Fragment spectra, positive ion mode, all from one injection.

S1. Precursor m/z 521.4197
521.422 <100> "C32H57O5+ precursor"
503.411 <24> "C32H55O4+ (loss of H2O)"
485.400 <43> "C32H53O3+ (loss of 2 H2O)"
467.390 <37> "C32H51O2+ (loss of 3 H2O)"
457.405 <65> "C31H53O2+ (loss of CH2O2 + H2O)"
391.358 <8> "C26H47O2+ (loss of C6H10O3)"
359.295 <8> "C24H39O2+ (loss of C8H18O3)"
345.280 <9> "C23H37O2+ (loss of C9H20O3)"
184.074 <16> "C9H12O4+•"
111.044 <10> "C6H7O2+"
What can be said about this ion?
Tentative composition C32H57O5+. RT 439 s.

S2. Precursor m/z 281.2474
281.247 <100> "C18H33O2+ precursor"
263.237 <33> "C18H31O+ (loss of H2O)"
263.127 <27>
245.227 <30> "C18H29+ (loss of 2 H2O)"
245.154 <23>
193.084 <24>
155.143 <29> "C10H19O+ (loss of C8H14O)"
123.117 <23> "C9H15+ (loss of C9H18O2)"
109.101 <32> "C8H13+ (loss of C10H20O2)"
95.085 <33> "C7H11+ (loss of C11H22O2)"
Identity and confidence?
Ion formula C18H33O2+; adduct and structure open. RT 582 s.

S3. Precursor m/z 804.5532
745.573 <13>
744.600 <36>
743.688 <5>
620.544 <5>
184.073 <100> "C5H15NO4P+"
Identity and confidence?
[M+H]+ of PC 38:7, C46H78NO8P (rule-based lipid annotation). RT 1026 s.

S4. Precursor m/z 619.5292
619.530 <100> "C39H71O5+ precursor"
601.520 <46> "C39H69O4+ (loss of H2O)"
545.494 <60> "C36H65O3+ (loss of C3H6O2)"
527.483 <63> "C36H63O2+ (loss of C3H8O3)"
135.117 <13> "C10H15+"
123.117 <12> "C9H15+"
121.101 <13> "C9H13+"
109.101 <17> "C8H13+"
97.101 <14> "C7H13+"
95.085 <20> "C7H11+"
Which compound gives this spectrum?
Ion formula C39H71O5+; adduct and structure open. RT 1350 s.

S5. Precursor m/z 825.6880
825.676 <34> "C48H94N2O6P+ precursor"
807.741 <24>
766.655 <26>
765.674 <14>
184.073 <100> "C5H15NO4P+"
Which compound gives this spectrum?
Formula only (level 4): ion C48H94N2O6P+; adduct uncertain. RT 1367 s.

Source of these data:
Organism or sample type: Homo sapiens
Mass spectrometer: LTQ Velos ETD
This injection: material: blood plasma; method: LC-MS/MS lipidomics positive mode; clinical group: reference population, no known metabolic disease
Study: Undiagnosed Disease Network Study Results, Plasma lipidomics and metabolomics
